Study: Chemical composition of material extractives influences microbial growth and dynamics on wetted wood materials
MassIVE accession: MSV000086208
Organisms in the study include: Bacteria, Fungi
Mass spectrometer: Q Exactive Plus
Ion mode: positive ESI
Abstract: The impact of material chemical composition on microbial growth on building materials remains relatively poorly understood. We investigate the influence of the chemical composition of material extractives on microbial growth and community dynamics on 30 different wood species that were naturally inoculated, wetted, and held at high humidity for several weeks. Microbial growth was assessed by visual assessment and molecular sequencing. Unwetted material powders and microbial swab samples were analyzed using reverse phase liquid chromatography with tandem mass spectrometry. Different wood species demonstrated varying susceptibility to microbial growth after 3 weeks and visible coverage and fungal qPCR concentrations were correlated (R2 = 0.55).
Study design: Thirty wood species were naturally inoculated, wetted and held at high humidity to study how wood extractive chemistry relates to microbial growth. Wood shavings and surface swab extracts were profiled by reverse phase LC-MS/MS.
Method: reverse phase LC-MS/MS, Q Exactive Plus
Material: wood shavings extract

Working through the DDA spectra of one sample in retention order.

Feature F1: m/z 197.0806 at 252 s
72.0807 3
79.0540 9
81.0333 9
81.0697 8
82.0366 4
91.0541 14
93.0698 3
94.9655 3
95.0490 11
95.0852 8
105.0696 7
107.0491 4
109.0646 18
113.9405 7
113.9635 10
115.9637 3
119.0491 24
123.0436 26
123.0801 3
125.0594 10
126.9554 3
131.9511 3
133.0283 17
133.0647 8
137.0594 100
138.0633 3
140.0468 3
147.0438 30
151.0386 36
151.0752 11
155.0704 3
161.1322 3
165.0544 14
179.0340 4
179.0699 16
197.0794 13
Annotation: The ion is C10H13O4+.
Peaks:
  197.0794 C10H13O4+ precursor
  179.0699 C10H11O3+
  165.0544 C9H9O3+
  151.0752 C9H11O2+
  151.0386 C8H7O3+
  147.0438 C9H7O2+
  137.0594 C8H9O2+
  133.0647 C9H9O+
  133.0283 C8H5O2+
  125.0594 C7H9O2+
  123.0436 C7H7O2+
  119.0491 C8H7O+
  109.0646 C7H9O+
  105.0696 C8H9+
  95.0852 C7H11+
  95.0490 C6H7O+
  91.0541 C7H7+
  81.0697 C6H9+
  81.0333 C5H5O+
  79.0540 C6H7+

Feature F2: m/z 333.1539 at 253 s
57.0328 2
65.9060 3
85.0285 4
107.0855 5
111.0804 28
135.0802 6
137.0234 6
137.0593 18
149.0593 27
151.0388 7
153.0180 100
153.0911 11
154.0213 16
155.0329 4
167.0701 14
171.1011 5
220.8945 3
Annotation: Best ion formula, uncertain: C15H25O8+.
Peaks:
  171.1011 C9H15O3+
  167.0701 C9H11O3+
  153.0911 C9H13O2+
  153.0180 C7H5O4+
  151.0388 C8H7O3+
  149.0593 C9H9O2+
  137.0593 C8H9O2+
  137.0234 C7H5O3+
  135.0802 C9H11O+
  111.0804 C7H11O+
  107.0855 C8H11+

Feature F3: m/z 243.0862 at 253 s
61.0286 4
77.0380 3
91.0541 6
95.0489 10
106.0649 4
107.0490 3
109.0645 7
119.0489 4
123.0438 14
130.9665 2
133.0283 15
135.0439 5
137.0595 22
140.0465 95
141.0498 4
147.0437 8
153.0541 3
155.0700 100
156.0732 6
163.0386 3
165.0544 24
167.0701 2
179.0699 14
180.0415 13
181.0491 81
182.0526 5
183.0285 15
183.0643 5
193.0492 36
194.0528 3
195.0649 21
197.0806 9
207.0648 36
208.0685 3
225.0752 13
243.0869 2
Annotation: C11H15O6+; most likely C11H14O6 as [M+H]+. No structure assigned.
Peaks:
  243.0869 C11H15O6+ precursor
  225.0752 C11H13O5+
  207.0648 C11H11O4+
  197.0806 C10H13O4+
  195.0649 C10H11O4+
  193.0492 C10H9O4+
  183.0643 C9H11O4+
  183.0285 C8H7O5+
  181.0491 C9H9O4+
  180.0415 C9H8O4+•
  179.0699 C10H11O3+
  165.0544 C9H9O3+
  155.0700 C8H11O3+
  147.0437 C9H7O2+
  140.0465 C7H8O3+•
  137.0595 C8H9O2+
  135.0439 C8H7O2+
  133.0283 C8H5O2+
  123.0438 C7H7O2+
  119.0489 C8H7O+
  109.0645 C7H9O+
  95.0489 C6H7O+
  91.0541 C7H7+
  61.0286 C2H5O2+
Possible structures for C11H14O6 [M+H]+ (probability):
  2,3-dihydroxy-1-(4-hydroxy-3,5-dimethoxyphenyl)propan-1-one, COc1cc(C(=O)C(O)CO)cc(OC)c1O (0.48)
  methyl 2-hydroxy-2-(4-hydroxy-3,5-dimethoxyphenyl)acetate, COC(=O)C(O)c1cc(OC)c(O)c(OC)c1 (0.04)
  other (0.48)

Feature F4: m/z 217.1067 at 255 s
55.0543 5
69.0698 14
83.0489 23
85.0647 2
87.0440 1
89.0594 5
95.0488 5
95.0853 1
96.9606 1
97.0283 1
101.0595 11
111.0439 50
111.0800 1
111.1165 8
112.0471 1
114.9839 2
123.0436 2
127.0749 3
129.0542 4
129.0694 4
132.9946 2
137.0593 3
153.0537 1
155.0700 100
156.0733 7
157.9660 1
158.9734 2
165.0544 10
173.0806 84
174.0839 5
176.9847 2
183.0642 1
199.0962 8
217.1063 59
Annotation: The ion is C10H17O5+.
Peaks:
  217.1063 C10H17O5+ precursor
  199.0962 C10H15O4+
  173.0806 C8H13O4+
  165.0544 C9H9O3+
  155.0700 C8H11O3+
  129.0542 C6H9O3+
  111.1165 C8H15+
  111.0439 C6H7O2+
  101.0595 C5H9O2+
  95.0488 C6H7O+
  89.0594 C4H9O2+
  83.0489 C5H7O+
  69.0698 C5H9+
  55.0543 C4H7+

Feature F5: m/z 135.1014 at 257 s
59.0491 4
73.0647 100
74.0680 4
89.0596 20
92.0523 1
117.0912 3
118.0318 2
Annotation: The ion is C6H15O3+. Class: Organooxygen compounds.
Peaks:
  89.0596 C4H9O2+
  73.0647 C4H9O+
  59.0491 C3H7O+

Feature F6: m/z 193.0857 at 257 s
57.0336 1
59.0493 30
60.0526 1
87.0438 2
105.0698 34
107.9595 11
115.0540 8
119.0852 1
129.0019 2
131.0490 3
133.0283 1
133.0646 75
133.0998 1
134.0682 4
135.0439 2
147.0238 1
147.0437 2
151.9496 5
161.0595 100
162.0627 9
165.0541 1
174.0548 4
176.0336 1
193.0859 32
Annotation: The ion is C11H13O3+.
Peaks:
  193.0859 C11H13O3+ precursor
  161.0595 C10H9O2+
  133.0646 C9H9O+
  115.0540 C9H7+
  105.0698 C8H9+
  59.0493 C3H7O+

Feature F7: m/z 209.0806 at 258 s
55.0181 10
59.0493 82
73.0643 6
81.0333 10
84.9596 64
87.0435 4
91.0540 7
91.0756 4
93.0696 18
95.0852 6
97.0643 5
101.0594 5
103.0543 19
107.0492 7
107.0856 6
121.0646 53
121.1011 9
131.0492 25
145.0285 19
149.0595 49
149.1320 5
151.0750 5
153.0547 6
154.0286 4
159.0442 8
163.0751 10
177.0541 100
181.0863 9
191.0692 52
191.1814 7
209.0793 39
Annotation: The ion is C11H13O4+.
Peaks:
  209.0793 C11H13O4+ precursor
  191.0692 C11H11O3+
  181.0863 C10H13O3+
  177.0541 C10H9O3+
  163.0751 C10H11O2+
  159.0442 C10H7O2+
  153.0547 C8H9O3+
  151.0750 C9H11O2+
  149.0595 C9H9O2+
  145.0285 C9H5O2+
  131.0492 C9H7O+
  121.1011 C9H13+
  121.0646 C8H9O+
  107.0856 C8H11+
  107.0492 C7H7O+
  103.0543 C8H7+
  101.0594 C5H9O2+
  97.0643 C6H9O+
  95.0852 C7H11+
  93.0696 C7H9+
  91.0540 C7H7+
  87.0435 C4H7O2+
  81.0333 C5H5O+
  73.0643 C4H9O+
  59.0493 C3H7O+
  55.0181 C3H3O+
Possible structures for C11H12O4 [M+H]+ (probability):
  Sinapaldehyde, COc1cc(C=CC=O)cc(OC)c1O (0.19)
  Methyl ferulate, COC(=O)C=Cc1ccc(O)c(OC)c1 (0.06)
  other (0.75)

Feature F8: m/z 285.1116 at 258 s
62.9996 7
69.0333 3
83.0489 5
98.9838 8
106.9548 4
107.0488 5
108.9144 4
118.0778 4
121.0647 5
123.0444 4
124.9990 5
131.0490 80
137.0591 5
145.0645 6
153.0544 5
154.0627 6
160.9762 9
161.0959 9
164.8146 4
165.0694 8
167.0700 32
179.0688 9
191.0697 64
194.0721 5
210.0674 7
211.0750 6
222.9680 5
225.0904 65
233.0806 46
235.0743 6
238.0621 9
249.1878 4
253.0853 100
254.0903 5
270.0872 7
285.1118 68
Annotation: The ion is C17H17O4+.
Peaks:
  285.1118 C17H17O4+ precursor
  253.0853 C16H13O3+
  235.0743 C16H11O2+
  233.0806 C13H13O4+
  225.0904 C15H13O2+
  211.0750 C14H11O2+
  191.0697 C11H11O3+
  167.0700 C9H11O3+
  165.0694 C13H9+
  161.0959 C11H13O+
  153.0544 C8H9O3+
  145.0645 C10H9O+
  137.0591 C8H9O2+
  131.0490 C9H7O+
  123.0444 C7H7O2+
  121.0647 C8H9O+
  107.0488 C7H7O+
  83.0489 C5H7O+

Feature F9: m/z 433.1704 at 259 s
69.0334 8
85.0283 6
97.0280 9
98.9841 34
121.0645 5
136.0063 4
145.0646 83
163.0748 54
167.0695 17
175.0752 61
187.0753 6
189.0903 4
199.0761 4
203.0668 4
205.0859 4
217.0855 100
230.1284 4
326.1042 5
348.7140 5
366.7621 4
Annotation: The ion is C19H29O11+.
Peaks:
  217.0855 C13H13O3+
  205.0859 C12H13O3+
  187.0753 C12H11O2+
  175.0752 C11H11O2+
  167.0695 C9H11O3+
  163.0748 C10H11O2+
  145.0646 C10H9O+
  121.0645 C8H9O+
  97.0280 C5H5O2+
  85.0283 C4H5O2+
  69.0334 C4H5O+

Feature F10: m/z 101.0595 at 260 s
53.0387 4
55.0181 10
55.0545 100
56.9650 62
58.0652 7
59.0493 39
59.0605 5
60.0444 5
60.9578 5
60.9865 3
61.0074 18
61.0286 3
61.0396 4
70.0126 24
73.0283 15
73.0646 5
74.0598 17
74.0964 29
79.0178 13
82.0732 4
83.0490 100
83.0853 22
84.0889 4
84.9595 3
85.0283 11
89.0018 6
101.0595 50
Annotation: C5H9O2+; most likely C5H8O2 as [M+H]+. No structure assigned.
Peaks:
  101.0595 C5H9O2+ precursor
  85.0283 C4H5O2+
  83.0490 C5H7O+
  73.0646 C4H9O+
  73.0283 C3H5O2+
  59.0493 C3H7O+
  55.0545 C4H7+
  55.0181 C3H3O+
  53.0387 C4H5+
Possible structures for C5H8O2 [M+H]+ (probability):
  Acetylacetone, CC(=O)CC(C)=O (0.13)
  4-Oxopentanal, CC(=O)CCC=O (0.11)
  Glutaraldehyde, O=CCCCC=O (0.07)
  5-valerolactone, O=C1CCCCO1 (0.06)
  other (0.63)

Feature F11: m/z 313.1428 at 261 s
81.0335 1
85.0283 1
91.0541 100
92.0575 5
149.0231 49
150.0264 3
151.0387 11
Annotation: The ion is C19H21O4+.
Peaks:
  151.0387 C8H7O3+
  149.0231 C8H5O3+
  91.0541 C7H7+

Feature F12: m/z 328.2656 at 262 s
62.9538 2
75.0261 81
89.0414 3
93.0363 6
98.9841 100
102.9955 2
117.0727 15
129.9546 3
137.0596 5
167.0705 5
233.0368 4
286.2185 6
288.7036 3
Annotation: Not annotated.

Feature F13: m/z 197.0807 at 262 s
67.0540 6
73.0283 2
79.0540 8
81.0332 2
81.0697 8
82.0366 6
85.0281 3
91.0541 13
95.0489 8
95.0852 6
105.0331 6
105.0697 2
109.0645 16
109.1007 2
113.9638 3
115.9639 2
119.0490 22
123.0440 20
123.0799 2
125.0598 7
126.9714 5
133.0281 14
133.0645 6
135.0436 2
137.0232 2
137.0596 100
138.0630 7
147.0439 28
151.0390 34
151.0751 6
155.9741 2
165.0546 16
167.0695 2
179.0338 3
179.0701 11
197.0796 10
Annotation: The ion is C10H13O4+.
Peaks:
  197.0796 C10H13O4+ precursor
  179.0701 C10H11O3+
  165.0546 C9H9O3+
  151.0751 C9H11O2+
  151.0390 C8H7O3+
  147.0439 C9H7O2+
  137.0596 C8H9O2+
  133.0645 C9H9O+
  133.0281 C8H5O2+
  125.0598 C7H9O2+
  123.0440 C7H7O2+
  119.0490 C8H7O+
  109.0645 C7H9O+
  105.0331 C7H5O+
  95.0852 C7H11+
  95.0489 C6H7O+
  91.0541 C7H7+
  81.0697 C6H9+
  79.0540 C6H7+
  67.0540 C5H7+

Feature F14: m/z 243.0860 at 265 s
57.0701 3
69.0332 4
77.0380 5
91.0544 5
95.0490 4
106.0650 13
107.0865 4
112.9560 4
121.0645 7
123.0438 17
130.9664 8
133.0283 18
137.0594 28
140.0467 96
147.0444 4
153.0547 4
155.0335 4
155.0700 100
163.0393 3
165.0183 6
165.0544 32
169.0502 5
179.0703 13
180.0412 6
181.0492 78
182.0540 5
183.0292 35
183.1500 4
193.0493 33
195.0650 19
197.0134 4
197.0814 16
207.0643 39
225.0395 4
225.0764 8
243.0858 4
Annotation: C11H15O6+; most likely C11H14O6 as [M+H]+. No structure assigned.
Peaks:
  243.0858 C11H15O6+ precursor
  225.0764 C11H13O5+
  207.0643 C11H11O4+
  197.0814 C10H13O4+
  195.0650 C10H11O4+
  193.0493 C10H9O4+
  183.0292 C8H7O5+
  181.0492 C9H9O4+
  179.0703 C10H11O3+
  169.0502 C8H9O4+
  165.0544 C9H9O3+
  165.0183 C8H5O4+
  155.0700 C8H11O3+
  155.0335 C7H7O4+
  153.0547 C8H9O3+
  147.0444 C9H7O2+
  140.0467 C7H8O3+•
  137.0594 C8H9O2+
  133.0283 C8H5O2+
  123.0438 C7H7O2+
  121.0645 C8H9O+
  91.0544 C7H7+
  77.0380 C6H5+
Possible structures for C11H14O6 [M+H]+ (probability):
  2,3-dihydroxy-1-(4-hydroxy-3,5-dimethoxyphenyl)propan-1-one, COc1cc(C(=O)C(O)CO)cc(OC)c1O (0.48)
  methyl 2-hydroxy-2-(4-hydroxy-3,5-dimethoxyphenyl)acetate, COC(=O)C(O)c1cc(OC)c(O)c(OC)c1 (0.04)
  other (0.48)

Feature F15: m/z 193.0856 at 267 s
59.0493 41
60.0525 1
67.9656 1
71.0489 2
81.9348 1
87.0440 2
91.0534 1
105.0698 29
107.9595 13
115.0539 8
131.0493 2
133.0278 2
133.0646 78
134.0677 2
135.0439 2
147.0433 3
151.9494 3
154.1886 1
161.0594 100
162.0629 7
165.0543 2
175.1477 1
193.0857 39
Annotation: The ion is C11H13O3+.
Peaks:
  193.0857 C11H13O3+ precursor
  161.0594 C10H9O2+
  133.0646 C9H9O+
  115.0539 C9H7+
  105.0698 C8H9+
  59.0493 C3H7O+

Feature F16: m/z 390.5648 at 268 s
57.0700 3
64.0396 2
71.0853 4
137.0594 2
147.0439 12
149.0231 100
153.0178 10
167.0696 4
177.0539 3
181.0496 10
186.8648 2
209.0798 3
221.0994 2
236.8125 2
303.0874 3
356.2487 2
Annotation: Unknown.

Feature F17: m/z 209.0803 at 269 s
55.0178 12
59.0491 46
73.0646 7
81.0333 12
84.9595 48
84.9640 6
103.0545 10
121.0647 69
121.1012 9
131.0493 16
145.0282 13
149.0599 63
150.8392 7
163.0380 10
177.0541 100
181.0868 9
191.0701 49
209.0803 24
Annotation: The ion is C11H13O4+.
Peaks:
  209.0803 C11H13O4+ precursor
  191.0701 C11H11O3+
  177.0541 C10H9O3+
  163.0380 C9H7O3+
  149.0599 C9H9O2+
  145.0282 C9H5O2+
  131.0493 C9H7O+
  121.1012 C9H13+
  121.0647 C8H9O+
  103.0545 C8H7+
  81.0333 C5H5O+
  73.0646 C4H9O+
  59.0491 C3H7O+
  55.0178 C3H3O+

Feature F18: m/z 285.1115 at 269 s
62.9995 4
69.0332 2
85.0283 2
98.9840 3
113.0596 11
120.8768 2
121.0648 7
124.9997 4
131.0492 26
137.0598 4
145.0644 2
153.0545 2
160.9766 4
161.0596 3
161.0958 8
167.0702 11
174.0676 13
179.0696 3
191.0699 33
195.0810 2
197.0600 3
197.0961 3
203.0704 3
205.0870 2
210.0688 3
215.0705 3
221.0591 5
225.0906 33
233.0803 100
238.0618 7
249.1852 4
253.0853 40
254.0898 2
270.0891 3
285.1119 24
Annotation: The ion is C17H17O4+.
Peaks:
  285.1119 C17H17O4+ precursor
  253.0853 C16H13O3+
  233.0803 C13H13O4+
  225.0906 C15H13O2+
  221.0591 C15H9O2+
  191.0699 C11H11O3+
  174.0676 C11H10O2+•
  167.0702 C9H11O3+
  161.0958 C11H13O+
  131.0492 C9H7O+
  121.0648 C8H9O+
  113.0596 C6H9O2+
